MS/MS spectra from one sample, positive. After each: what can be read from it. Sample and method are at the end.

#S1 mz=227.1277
medium (5–25 %): 81.071 [C6H9+ (C6H10O4 lost)]; 85.065 [C5H9O+ (C7H10O3 lost)]; 93.070 [C7H9+ (C5H10O4 lost)]; 95.050 [C6H7O+ (C6H12O3 lost)]; 95.086 [C7H11+ (C5H8O4 lost)]; 97.065 [C6H9O+ (C6H10O3 lost)]; 107.086 [C8H11+ (C4H8O4 lost)]; 111.044 [C6H7O2+ (C6H12O2 lost)]; 113.060 [C6H9O2+ (C6H10O2 lost)]; 127.076 [C7H11O2+ (C5H8O2 lost)]; 133.101; 135.081 [C9H11O+ (C3H8O3 lost)]; 139.112 [C9H15O+ (C3H4O3 lost)]; 145.101 [C11H13+ (CH6O4 lost)]; 149.132 [C11H17+ (CH2O4 lost)]; 155.070 [C8H11O3+ (C4H8O lost)]; 163.112 [C11H15O+ (CH2O2 + H2O lost)]; 167.107 [C10H15O2+ (C2H4O2 lost)]; 191.107 [C12H15O2+ (2 H2O lost)]; 209.117 [C12H17O3+ (H2O lost)]; 227.127 [C12H19O4+ precursor]
strong (25–60 %): 99.045 [C5H7O2+ (C7H12O2 lost)]; 109.065 [C7H9O+ (C5H10O3 lost)]; 109.102 [C8H13+ (C4H6O4 lost)]; 121.101; 149.096 [C10H13O+ (C2H6O3 lost)]; 169.086 [C9H13O3+ (C3H6O lost)]
very strong (> 60 %): 123.081
What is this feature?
C12H19O4+; most likely C12H18O4 as [M+H]+. No structure assigned. Retention 403 s.

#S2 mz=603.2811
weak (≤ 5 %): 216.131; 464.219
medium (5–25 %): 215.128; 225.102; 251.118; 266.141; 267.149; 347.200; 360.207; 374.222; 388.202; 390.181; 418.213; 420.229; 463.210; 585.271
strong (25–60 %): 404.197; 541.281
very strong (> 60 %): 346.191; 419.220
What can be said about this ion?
No annotation. Retention 404 s.

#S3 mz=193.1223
medium (5–25 %): 81.070 [C6H9+ (C6H8O2 lost)]; 91.055 [C7H7+ (C5H10O2 lost)]; 93.070 [C7H9+ (C5H8O2 lost)]; 95.050 [C6H7O+ (C6H10O lost)]; 95.086 [C7H11+ (C5H6O2 lost)]; 105.070 [C8H9+ (C4H8O2 lost)]; 109.065 [C7H9O+ (C5H8O lost)]; 109.101 [C8H13+ (C4H4O2 lost)]; 121.101; 123.044 [C7H7O2+ (C5H10 lost)]; 123.081; 123.117 [C9H15+ (C3H2O2 lost)]; 135.117 [C10H15+ (C2H2O2 lost)]; 137.096; 147.080 [C10H11O+ (C2H6O lost)]; 151.076 [C9H11O2+ (C3H6 lost)]; 157.101 [C12H13+ (2 H2O lost)]; 165.127 [C11H17O+ (CO lost)]; 175.076; 175.148
strong (25–60 %): 107.086 [C8H11+ (C4H6O2 lost)]; 119.086 [C9H11+ (C3H6O2 lost)]; 133.101; 135.080 [C9H11O+ (C3H6O lost)]; 147.117 [C11H15+ (CH2O2 lost)]; 175.112 [C12H15O+ (H2O lost)]; 193.122 [C12H17O2+ precursor]
very strong (> 60 %): 151.112 [C10H15O+ (C2H2O lost)]
Best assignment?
Ion formula C12H17O2+; adduct and structure open. Retention 404 s.

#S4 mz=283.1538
medium (5–25 %): 93.070 [C7H9+ (C8H14O5 lost)]; 95.086 [C7H11+ (C8H12O5 lost)]; 107.086 [C8H11+ (C7H12O5 lost)]; 109.065 [C7H9O+ (C8H14O4 lost)]; 109.101 [C8H13+ (C7H10O5 lost)]; 111.044 [C6H7O2+ (C9H16O3 lost)]; 111.081 [C7H11O+ (C8H12O4 lost)]; 113.060 [C6H9O2+ (C9H14O3 lost)]; 119.086 [C9H11+ (C6H12O5 lost)]; 121.101; 123.081; 123.117 [C9H15+ (C6H8O5 lost)]; 125.096 [C8H13O+ (C7H10O4 lost)]; 137.096; 159.117 [C12H15+ (C3H8O5 lost)]; 169.086 [C9H13O3+ (C6H10O2 lost)]; 177.127 [C12H17O+ (C3H6O4 lost)]; 179.107 [C11H15O2+ (C4H8O3 lost)]; 205.122 [C13H17O2+ (C2H6O3 lost)]; 219.138 [C14H19O2+ (CH2O2 + H2O lost)]; 223.132; 225.112 [C12H17O4+ (C3H6O lost)]; 237.148 [C14H21O3+ (CH2O2 lost)]; 247.132; 265.143; 283.153 [C15H23O5+ precursor]
strong (25–60 %): 97.065 [C6H9O+ (C9H14O4 lost)]
very strong (> 60 %): 139.075 [C8H11O2+ (C7H12O3 lost)]
Annotation?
Ion formula C15H23O5+; adduct and structure open. Retention 404 s.

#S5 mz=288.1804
medium (5–25 %): 83.050 [C5H7O+]; 93.070 [C7H9+ (C7H17NO5 lost)]; 95.086 [C7H11+ (C7H15NO5 lost)]; 101.060 [C5H9O2+ (C9H17NO3 lost)]; 107.086 [C8H11+ (C6H15NO5 lost)]; 109.065 [C7H9O+ (C7H17NO4 lost)]; 109.101 [C8H13+ (C6H13NO5 lost)]; 115.076 [C6H11O2+ (C8H15NO3 lost)]; 119.086 [C9H11+ (C5H15NO5 lost)]; 125.096 [C8H13O+ (C6H13NO4 lost)]; 133.101; 137.096; 147.117 [C11H15+ (C3H11NO5 lost)]; 151.112 [C10H15O+ (C4H11NO4 lost)]; 157.086 [C8H13O3+ (C6H13NO2 lost)]; 179.107 [C11H15O2+ (C3H11NO3 lost)]; 193.122 [C12H17O2+ (C2H9NO3 lost)]; 211.133 [C12H19O3+ (C2H7NO2 lost)]; 235.169; 253.143 [C14H21O4+ (H2O + NH3 lost)]; 253.180; 271.154 [C14H23O5+ (NH3 lost)]
strong (25–60 %): 97.065 [C6H9O+ (C8H17NO4 lost)]; 113.060 [C6H9O2+ (C8H17NO3 lost)]; 123.081; 153.091 [C9H13O2+ (C5H13NO3 lost)]
very strong (> 60 %): 99.044 [C5H7O2+ (C9H19NO3 lost)]; 111.081 [C7H11O+ (C7H15NO4 lost)]
Annotation?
Ion formula C14H26NO5+; adduct and structure open. Retention 405 s.

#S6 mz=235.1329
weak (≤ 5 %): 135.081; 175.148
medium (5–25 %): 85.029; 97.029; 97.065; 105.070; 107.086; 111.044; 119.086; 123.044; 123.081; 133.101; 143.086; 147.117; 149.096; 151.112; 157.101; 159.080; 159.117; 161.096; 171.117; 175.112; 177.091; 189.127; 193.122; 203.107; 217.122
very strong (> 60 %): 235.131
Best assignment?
No confident match or formula. Retention 405 s.

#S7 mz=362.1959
medium (5–25 %): 93.070 [C7H9+]; 95.086 [C7H11+]; 105.070 [C8H9+]; 117.070 [C9H9+]; 120.081 [C8H10N+]; 121.065 [C8H9O+]; 129.070 [C10H9+]; 131.086 [C10H11+]; 132.081 [C9H10N+]; 141.070 [C11H9+]; 143.086 [C11H11+]; 147.080 [C10H11O+]; 150.091 [C9H12NO+]; 155.085 [C12H11+]; 158.096 [C11H12N+]; 169.101 [C13H13+ (C7H15NO5 lost)]; 178.086 [C10H12NO2+ (C10H16O3 lost)]; 208.097 [C11H14NO3+ (C9H14O2 lost)]; 223.148 [C17H19+ (C3H9NO5 lost)]; 233.132 [C18H17+ (C2H11NO5 lost)]; 250.159 [C18H20N+ (C2H8O5 lost)]; 286.180 [C18H24NO2+ (C2H4O3 lost)]; 326.175 [C20H24NO3+ (2 H2O lost)]; 362.197 [C20H28NO5+ precursor]
strong (25–60 %): 91.055 [C7H7+]; 268.169 [C18H22NO+ (C2H6O4 lost)]; 344.185 [C20H26NO4+ (H2O lost)]
very strong (> 60 %): 251.143 [C18H19O+ (C2H9NO4 lost)]
What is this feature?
Ion formula C20H28NO5+; adduct and structure open. Retention 406 s.

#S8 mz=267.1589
strong (25–60 %): 95.086 [C7H11+ (C8H12O4 lost)]; 97.065 [C6H9O+ (C9H14O3 lost)]; 109.102 [C8H13+ (C7H10O4 lost)]; 113.060 [C6H9O2+ (C9H14O2 lost)]; 115.076 [C6H11O2+ (C9H12O2 lost)]; 119.086 [C9H11+ (C6H12O4 lost)]; 121.101; 125.096 [C8H13O+ (C7H10O3 lost)]; 137.096; 145.101 [C11H13+ (C4H10O4 lost)]; 147.117 [C11H15+ (C4H8O4 lost)]; 149.096 [C10H13O+ (C5H10O3 lost)]; 161.132 [C12H17+ (C3H6O4 lost)]; 163.112 [C11H15O+ (C4H8O3 lost)]; 169.086 [C9H13O3+ (C6H10O lost)]; 193.086 [C11H13O3+ (C4H10O lost)]; 203.143 [C14H19O+ (CH2O2 + H2O lost)]; 207.138 [C13H19O2+ (C2H4O2 lost)]; 209.117 [C12H17O3+ (C3H6O lost)]; 231.138 [C15H19O2+ (2 H2O lost)]
very strong (> 60 %): 107.086 [C8H11+ (C7H12O4 lost)]; 109.065 [C7H9O+ (C8H14O3 lost)]; 123.081; 139.075 [C8H11O2+ (C7H12O2 lost)]; 151.075 [C9H11O2+ (C6H12O2 lost)]; 189.127 [C13H17O+ (C2H6O3 lost)]; 249.148 [C15H21O3+ (H2O lost)]; 267.159 [C15H23O4+ precursor]
Best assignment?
Ion formula C15H23O4+; adduct and structure open. Retention 406 s.

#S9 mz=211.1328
weak (≤ 5 %): 97.065 [C6H9O+ (C6H10O2 lost)]; 105.070 [C8H9+ (C4H10O3 lost)]; 113.060 [C6H9O2+ (C6H10O lost)]; 115.076 [C6H11O2+ (C6H8O lost)]; 135.080 [C9H11O+ (C3H8O2 lost)]; 153.091 [C9H13O2+ (C3H6O lost)]; 169.122 [C10H17O2+ (C2H2O lost)]
medium (5–25 %): 81.070 [C6H9+ (C6H10O3 lost)]; 95.086 [C7H11+ (C5H8O3 lost)]; 107.086 [C8H11+ (C4H8O3 lost)]; 109.065 [C7H9O+ (C5H10O2 lost)]; 109.101 [C8H13+ (C4H6O3 lost)]; 119.086 [C9H11+ (C3H8O3 lost)]; 121.101; 123.081; 123.117 [C9H15+ (C3H4O3 lost)]; 133.101; 165.127 [C11H17O+ (CH2O2 lost)]; 175.112 [C12H15O+ (2 H2O lost)]; 193.122 [C12H17O2+ (H2O lost)]; 211.132 [C12H19O3+ precursor]
strong (25–60 %): 147.117 [C11H15+ (CH2O2 + H2O lost)]
very strong (> 60 %): 151.112 [C10H15O+ (C2H4O2 lost)]
Which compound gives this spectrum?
Ion formula C12H19O3+; adduct and structure open. Retention 407 s.

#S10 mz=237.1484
weak (≤ 5 %): 105.070 [C8H9+ (C6H12O3 lost)]; 135.080 [C9H11O+ (C5H10O2 lost)]; 149.132 [C11H17+ (C3H4O3 lost)]
medium (5–25 %): 93.070 [C7H9+ (C7H12O3 lost)]; 95.086 [C7H11+ (C7H10O3 lost)]; 97.065 [C6H9O+ (C8H12O2 lost)]; 107.086 [C8H11+ (C6H10O3 lost)]; 109.065 [C7H9O+ (C7H12O2 lost)]; 109.101 [C8H13+ (C6H8O3 lost)]; 111.081 [C7H11O+ (C7H10O2 lost)]; 119.086 [C9H11+ (C5H10O3 lost)]; 121.101; 131.086 [C10H11+ (C4H10O3 lost)]; 133.101; 135.117 [C10H15+ (C4H6O3 lost)]; 139.075 [C8H11O2+ (C6H10O lost)]; 151.112 [C10H15O+ (C4H6O2 lost)]; 161.096 [C11H13O+ (C3H8O2 lost)]; 173.132 [C13H17+ (CH2O2 + H2O lost)]; 177.127 [C12H17O+ (C2H4O2 lost)]; 191.143 [C13H19O+ (CH2O2 lost)]; 201.127 [C14H17O+ (2 H2O lost)]; 219.138 [C14H19O2+ (H2O lost)]
strong (25–60 %): 137.096; 159.117 [C12H15+ (C2H6O3 lost)]; 237.148 [C14H21O3+ precursor]
very strong (> 60 %): 123.081; 179.107 [C11H15O2+ (C3H6O lost)]
Best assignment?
Ion formula C14H21O3+; adduct and structure open. Retention 407 s.

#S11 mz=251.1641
weak (≤ 5 %): 81.071 [C6H9+ (C9H14O3 lost)]; 97.065 [C6H9O+ (C9H14O2 lost)]; 191.143 [C13H19O+ (C2H4O2 lost)]
medium (5–25 %): 93.070 [C7H9+ (C8H14O3 lost)]; 95.086 [C7H11+ (C8H12O3 lost)]; 107.086 [C8H11+ (C7H12O3 lost)]; 109.065 [C7H9O+ (C8H14O2 lost)]; 109.101 [C8H13+ (C7H10O3 lost)]; 119.086 [C9H11+ (C6H12O3 lost)]; 121.101; 123.081; 125.060 [C7H9O2+ (C8H14O lost)]; 133.101; 135.080 [C9H11O+ (C6H12O2 lost)]; 139.075 [C8H11O2+ (C7H12O lost)]; 145.101 [C11H13+ (C4H10O3 lost)]; 147.117 [C11H15+ (C4H8O3 lost)]; 149.096 [C10H13O+ (C5H10O2 lost)]; 173.133 [C13H17+ (C2H6O3 lost)]; 175.112 [C12H15O+ (C3H8O2 lost)]; 177.091 [C11H13O2+ (C4H10O lost)]; 187.148 [C14H19+ (CH2O2 + H2O lost)]; 195.102 [C11H15O3+ (C4H8 lost)]; 205.122 [C13H17O2+ (C2H6O lost)]; 215.143 [C15H19O+ (2 H2O lost)]; 233.153 [C15H21O2+ (H2O lost)]; 251.164 [C15H23O3+ precursor]
very strong (> 60 %): 95.050 [C6H7O+ (C9H16O2 lost)]
Annotation?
C15H23O3+; most likely C15H22O3 as [M+H]+. No structure assigned. Retention 407 s.

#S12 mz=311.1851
medium (5–25 %): 95.050 [C6H7O+]; 113.060 [C6H9O2+ (C11H18O3 lost)]; 133.101; 135.081 [C9H11O+ (C8H16O4 lost)]; 153.091 [C9H13O2+ (C8H14O3 lost)]; 165.091 [C10H13O2+ (C7H14O3 lost)]; 175.112 [C12H15O+ (C5H12O4 lost)]; 179.106 [C11H15O2+ (C6H12O3 lost)]; 195.102 [C11H15O3+ (C6H12O2 lost)]; 217.122 [C14H17O2+ (C3H10O3 lost)]; 253.143 [C14H21O4+ (C3H6O lost)]; 275.165 [C17H23O3+ (2 H2O lost)]
strong (25–60 %): 93.070 [C7H9+]; 95.086 [C7H11+]; 97.065 [C6H9O+]; 99.044 [C5H7O2+]; 107.086 [C8H11+]; 109.065 [C7H9O+]; 109.101 [C8H13+]; 111.081 [C7H11O+]; 119.086 [C9H11+ (C8H16O5 lost)]; 121.101; 137.096; 139.075 [C8H11O2+ (C9H16O3 lost)]; 149.096 [C10H13O+ (C7H14O4 lost)]; 293.175 [C17H25O4+ (H2O lost)]; 311.183 [C17H27O5+ precursor]
very strong (> 60 %): 123.081
What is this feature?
Ion formula C17H27O5+; adduct and structure open. Retention 407 s.

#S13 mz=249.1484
medium (5–25 %): 93.070 [C7H9+ (C8H12O3 lost)]; 95.050 [C6H7O+ (C9H14O2 lost)]; 95.086 [C7H11+ (C8H10O3 lost)]; 107.086 [C8H11+ (C7H10O3 lost)]; 109.029 [C6H5O2+ (C9H16O lost)]; 109.065 [C7H9O+ (C8H12O2 lost)]; 119.086 [C9H11+ (C6H10O3 lost)]; 121.101; 123.081; 133.101; 137.096; 145.101 [C11H13+ (C4H8O3 lost)]; 147.080 [C10H11O+ (C5H10O2 lost)]; 147.117 [C11H15+ (C4H6O3 lost)]; 157.101 [C12H13+ (C3H8O3 lost)]; 161.096 [C11H13O+ (C4H8O2 lost)]; 171.117 [C13H15+ (C2H6O3 lost)]; 175.076 [C11H11O2+ (C4H10O lost)]; 185.132 [C14H17+ (CH2O2 + H2O lost)]; 189.091 [C12H13O2+ (C3H8O lost)]; 203.143 [C14H19O+ (CH2O2 lost)]; 213.127 [C15H17O+ (2 H2O lost)]
strong (25–60 %): 113.060 [C6H9O2+ (C9H12O lost)]; 149.096 [C10H13O+ (C5H8O2 lost)]; 167.107 [C10H15O2+ (C5H6O lost)]; 189.127 [C13H17O+ (C2H4O2 lost)]; 231.138 [C15H19O2+ (H2O lost)]
very strong (> 60 %): 249.148 [C15H21O3+ precursor]
Annotation?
Ion formula C15H21O3+; adduct and structure open. Retention 408 s.

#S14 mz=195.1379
weak (≤ 5 %): 99.044 [C5H7O2+ (C7H12 lost)]; 109.065 [C7H9O+ (C5H10O lost)]; 151.075 [C9H11O2+ (C3H8 lost)]; 153.126; 163.039; 177.092
medium (5–25 %): 81.070 [C6H9+ (C6H10O2 lost)]; 85.065 [C5H9O+ (C7H10O lost)]; 93.070 [C7H9+ (C5H10O2 lost)]; 95.050 [C6H7O+ (C6H12O lost)]; 95.086 [C7H11+ (C5H8O2 lost)]; 107.086 [C8H11+ (C4H8O2 lost)]; 109.101 [C8H13+ (C4H6O2 lost)]; 119.086 [C9H11+ (C3H8O2 lost)]; 125.096 [C8H13O+ (C4H6O lost)]; 135.081 [C9H11O+ (C3H8O lost)]; 135.117 [C10H15+ (C2H4O2 lost)]; 149.096 [C10H13O+ (C2H6O lost)]; 149.132 [C11H17+ (CH2O2 lost)]; 152.083 [C9H12O2+•]; 159.117 [C12H15+ (2 H2O lost)]
strong (25–60 %): 111.081 [C7H11O+ (C5H8O lost)]; 121.101; 177.127 [C12H17O+ (H2O lost)]; 195.138 [C12H19O2+ precursor]
very strong (> 60 %): 137.096; 153.091 [C9H13O2+ (C3H6 lost)]
Annotation?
Ion formula C12H19O2+; adduct and structure open. Retention 408 s.

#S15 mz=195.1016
weak (≤ 5 %): 83.086 [C6H11+ (C5H4O3 lost)]; 91.055 [C7H7+ (C4H8O3 lost)]; 125.096 [C8H13O+ (C3H2O2 lost)]; 153.126; 177.092 [C11H13O2+ (H2O lost)]
medium (5–25 %): 81.070 [C6H9+ (C5H6O3 lost)]; 85.065 [C5H9O+ (C6H6O2 lost)]; 93.070 [C7H9+ (C4H6O3 lost)]; 95.050 [C6H7O+ (C5H8O2 lost)]; 95.086 [C7H11+ (C4H4O3 lost)]; 99.044 [C5H7O2+ (C6H8O lost)]; 107.086 [C8H11+ (C3H4O3 lost)]; 109.065 [C7H9O+ (C4H6O2 lost)]; 109.101 [C8H13+ (C3H2O3 lost)]; 119.086 [C9H11+ (C2H4O3 lost)]; 135.081 [C9H11O+ (C2H4O2 lost)]; 149.096 [C10H13O+ (CH2O2 lost)]; 149.132; 152.083 [C9H12O2+•]; 159.117
strong (25–60 %): 111.081 [C7H11O+ (C4H4O2 lost)]; 121.101; 135.117; 177.127; 195.102 [C11H15O3+ precursor]
very strong (> 60 %): 137.096; 153.091 [C9H13O2+ (C2H2O lost)]
Annotation?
Ion formula C11H15O3+; adduct and structure open. Retention 408 s.

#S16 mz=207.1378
weak (≤ 5 %): 95.086 [C7H11+ (C6H8O2 lost)]; 105.070 [C8H9+ (C5H10O2 lost)]; 133.101; 161.132 [C12H17+ (CH2O2 lost)]; 163.112 [C11H15O+ (C2H4O lost)]
medium (5–25 %): 107.086 [C8H11+ (C5H8O2 lost)]; 109.065 [C7H9O+ (C6H10O lost)]; 111.044 [C6H7O2+ (C7H12 lost)]; 119.086 [C9H11+ (C4H8O2 lost)]; 121.101; 123.081; 147.117 [C11H15+ (C2H4O2 lost)]; 149.096 [C10H13O+ (C3H6O lost)]; 189.127 [C13H17O+ (H2O lost)]; 207.138 [C13H19O2+ precursor]
very strong (> 60 %): 165.127 [C11H17O+ (C2H2O lost)]
Identity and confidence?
Ion formula C13H19O2+; adduct and structure open. Retention 409 s.

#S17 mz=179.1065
weak (≤ 5 %): 79.054 [C6H7+ (C5H8O2 lost)]; 123.117 [C9H15+ (C2O2 lost)]; 133.065 [C9H9O+ (C2H6O lost)]; 135.080 [C9H11O+ (C2H4O lost)]; 135.117 [C10H15+ (CO2 lost)]; 136.088
medium (5–25 %): 81.070 [C6H9+ (C5H6O2 lost)]; 91.055 [C7H7+ (C4H8O2 lost)]; 93.070 [C7H9+ (C4H6O2 lost)]; 95.050 [C6H7O+ (C5H8O lost)]; 95.086 [C7H11+ (C4H4O2 lost)]; 105.070 [C8H9+ (C3H6O2 lost)]; 107.086 [C8H11+ (C3H4O2 lost)]; 109.065 [C7H9O+ (C4H6O lost)]; 109.102 [C8H13+ (C3H2O2 lost)]; 119.086 [C9H11+ (C2H4O2 lost)]; 121.065 [C8H9O+ (C3H6O lost)]; 123.044 [C7H7O2+ (C4H8 lost)]; 123.081; 137.060 [C8H9O2+ (C3H6 lost)]; 143.085 [C11H11+ (2 H2O lost)]; 151.112 [C10H15O+ (CO lost)]; 161.132
strong (25–60 %): 121.101; 133.101; 161.096 [C11H13O+ (H2O lost)]
very strong (> 60 %): 137.096; 179.107 [C11H15O2+ precursor]
Annotation?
Ion formula C11H15O2+; adduct and structure open. May be an in-source fragment. Retention 409 s.

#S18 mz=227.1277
medium (5–25 %): 81.070 [C6H9+ (C6H10O4 lost)]; 93.070 [C7H9+ (C5H10O4 lost)]; 95.086 [C7H11+ (C5H8O4 lost)]; 97.065 [C6H9O+ (C6H10O3 lost)]; 99.044 [C5H7O2+ (C7H12O2 lost)]; 107.086 [C8H11+ (C4H8O4 lost)]; 111.044 [C6H7O2+ (C6H12O2 lost)]; 113.060 [C6H9O2+ (C6H10O2 lost)]; 133.101; 135.080 [C9H11O+ (C3H8O3 lost)]; 135.117 [C10H15+ (C2H4O4 lost)]; 139.112 [C9H15O+ (C3H4O3 lost)]; 145.101 [C11H13+ (CH6O4 lost)]; 149.132 [C11H17+ (CH2O4 lost)]; 151.112 [C10H15O+ (C2H4O3 lost)]; 163.112 [C11H15O+ (CH2O2 + H2O lost)]; 167.107 [C10H15O2+ (C2H4O2 lost)]; 191.107 [C12H15O2+ (2 H2O lost)]; 191.143; 209.117 [C12H17O3+ (H2O lost)]; 209.154; 227.127 [C12H19O4+ precursor]
strong (25–60 %): 109.065 [C7H9O+ (C5H10O3 lost)]; 109.101 [C8H13+ (C4H6O4 lost)]; 121.101; 149.096 [C10H13O+ (C2H6O3 lost)]; 169.086 [C9H13O3+ (C3H6O lost)]
very strong (> 60 %): 123.081
Which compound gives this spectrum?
C12H19O4+; most likely C12H18O4 as [M+H]+. No structure assigned. Retention 410 s.

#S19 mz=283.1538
medium (5–25 %): 81.071 [C6H9+]; 93.070 [C7H9+ (C8H14O5 lost)]; 113.060 [C6H9O2+ (C9H14O3 lost)]; 119.086 [C9H11+ (C6H12O5 lost)]; 123.117 [C9H15+ (C6H8O5 lost)]; 149.096 [C10H13O+ (C5H10O4 lost)]; 169.086 [C9H13O3+ (C6H10O2 lost)]; 177.127 [C12H17O+ (C3H6O4 lost)]; 179.107 [C11H15O2+ (C4H8O3 lost)]; 187.112 [C13H15O+ (C2H8O4 lost)]; 205.122 [C13H17O2+ (C2H6O3 lost)]; 207.102 [C12H15O3+ (C3H8O2 lost)]; 223.132; 237.148
strong (25–60 %): 95.086 [C7H11+ (C8H12O5 lost)]; 107.086 [C8H11+ (C7H12O5 lost)]; 109.065 [C7H9O+ (C8H14O4 lost)]; 109.102 [C8H13+ (C7H10O5 lost)]; 111.081 [C7H11O+ (C8H12O4 lost)]; 121.101; 123.081; 137.096; 159.117 [C12H15+ (C3H8O5 lost)]; 219.138 [C14H19O2+ (CH2O2 + H2O lost)]; 247.133 [C15H19O3+ (2 H2O lost)]; 265.144 [C15H21O4+ (H2O lost)]
very strong (> 60 %): 97.065 [C6H9O+ (C9H14O4 lost)]; 139.075 [C8H11O2+ (C7H12O3 lost)]
Which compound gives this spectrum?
C15H23O5+; most likely C15H22O5 as [M+H]+. No structure assigned. Retention 410 s.
Ranked candidates for C15H22O5 [M+H]+: artemisinin, CC1CCC2C(C)C(=O)OC3OC4(C)CCC1C32OO4 (37%); CC1CCC2CC(=O)OC3(C)OC4(C)CCC1C23OO4 (11%); CC1CCC2C(C)C(=O)OC3OC4CC1C32OC4(C)O (10%); not listed (42%)

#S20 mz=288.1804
medium (5–25 %): 85.065 [C5H9O+]; 93.070 [C7H9+ (C7H17NO5 lost)]; 95.086 [C7H11+ (C7H15NO5 lost)]; 101.060 [C5H9O2+ (C9H17NO3 lost)]; 109.065 [C7H9O+ (C7H17NO4 lost)]; 109.102 [C8H13+ (C6H13NO5 lost)]; 121.101; 123.117 [C9H15+ (C5H11NO5 lost)]; 125.096 [C8H13O+ (C6H13NO4 lost)]; 133.101; 147.117 [C11H15+ (C3H11NO5 lost)]; 165.127 [C11H17O+ (C3H9NO4 lost)]; 175.112 [C12H15O+ (C2H11NO4 lost)]; 235.169; 253.143 [C14H21O4+ (H2O + NH3 lost)]; 253.180; 271.154 [C14H23O5+ (NH3 lost)]
strong (25–60 %): 97.065 [C6H9O+ (C8H17NO4 lost)]; 107.086 [C8H11+ (C6H15NO5 lost)]; 113.060 [C6H9O2+ (C8H17NO3 lost)]; 123.081; 135.080 [C9H11O+ (C5H15NO4 lost)]; 151.112 [C10H15O+ (C4H11NO4 lost)]; 153.091 [C9H13O2+ (C5H13NO3 lost)]; 211.133 [C12H19O3+ (C2H7NO2 lost)]
very strong (> 60 %): 99.044 [C5H7O2+ (C9H19NO3 lost)]; 111.081 [C7H11O+ (C7H15NO4 lost)]; 193.122 [C12H17O2+ (C2H9NO3 lost)]
Best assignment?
Ion formula C14H26NO5+; adduct and structure open. Retention 411 s.

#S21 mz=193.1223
medium (5–25 %): 81.070 [C6H9+ (C6H8O2 lost)]; 91.055 [C7H7+ (C5H10O2 lost)]; 93.070 [C7H9+ (C5H8O2 lost)]; 95.050 [C6H7O+ (C6H10O lost)]; 95.086 [C7H11+ (C5H6O2 lost)]; 99.045 [C5H7O2+ (C7H10 lost)]; 105.070 [C8H9+ (C4H8O2 lost)]; 109.065 [C7H9O+ (C5H8O lost)]; 109.102 [C8H13+ (C4H4O2 lost)]; 121.101; 123.081; 123.117 [C9H15+ (C3H2O2 lost)]; 135.080 [C9H11O+ (C3H6O lost)]; 135.117 [C10H15+ (C2H2O2 lost)]; 137.096; 147.081 [C10H11O+ (C2H6O lost)]; 151.076 [C9H11O2+ (C3H6 lost)]; 157.101 [C12H13+ (2 H2O lost)]; 165.127 [C11H17O+ (CO lost)]; 175.076; 175.148
strong (25–60 %): 107.086 [C8H11+ (C4H6O2 lost)]; 119.086 [C9H11+ (C3H6O2 lost)]; 133.101; 147.117 [C11H15+ (CH2O2 lost)]; 175.112 [C12H15O+ (H2O lost)]; 193.122 [C12H17O2+ precursor]
very strong (> 60 %): 151.112 [C10H15O+ (C2H2O lost)]
Identity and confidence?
Ion formula C12H17O2+; adduct and structure open. Retention 411 s.

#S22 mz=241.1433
medium (5–25 %): 83.050 [C5H7O+ (C8H14O3 lost)]; 85.065 [C5H9O+ (C8H12O3 lost)]; 93.070 [C7H9+ (C6H12O4 lost)]; 97.065 [C6H9O+ (C7H12O3 lost)]; 107.086 [C8H11+ (C5H10O4 lost)]; 109.065 [C7H9O+ (C6H12O3 lost)]; 109.102 [C8H13+ (C5H8O4 lost)]; 113.060 [C6H9O2+ (C7H12O2 lost)]; 115.076 [C6H11O2+ (C7H10O2 lost)]; 135.117 [C10H15+ (C3H6O4 lost)]; 137.096; 139.112 [C9H15O+ (C4H6O3 lost)]; 149.132 [C11H17+ (C2H4O4 lost)]; 165.091 [C10H13O2+ (C3H8O2 lost)]; 187.112 [C13H15O+ (3 H2O lost)]; 241.143 [C13H21O4+ precursor]
strong (25–60 %): 95.086 [C7H11+ (C6H10O4 lost)]; 119.086 [C9H11+ (C4H10O4 lost)]; 159.117 [C12H15+ (CH6O4 lost)]; 163.112 [C11H15O+ (C2H6O3 lost)]; 177.127 [C12H17O+ (CH2O2 + H2O lost)]; 195.138 [C12H19O2+ (CH2O2 lost)]; 205.122 [C13H17O2+ (2 H2O lost)]; 223.133 [C13H19O3+ (H2O lost)]
very strong (> 60 %): 111.044 [C6H7O2+ (C7H14O2 lost)]; 121.101; 123.081; 183.102 [C10H15O3+ (C3H6O lost)]
What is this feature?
C13H21O4+; most likely C13H20O4 as [M+H]+. No structure assigned. Retention 411 s.

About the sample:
Source given for the study: environmental samples
Acquired on: Q Exactive
Method: positive mode
Extract: PPL solid-phase extraction
Material: seawater dissolved organic matter
Data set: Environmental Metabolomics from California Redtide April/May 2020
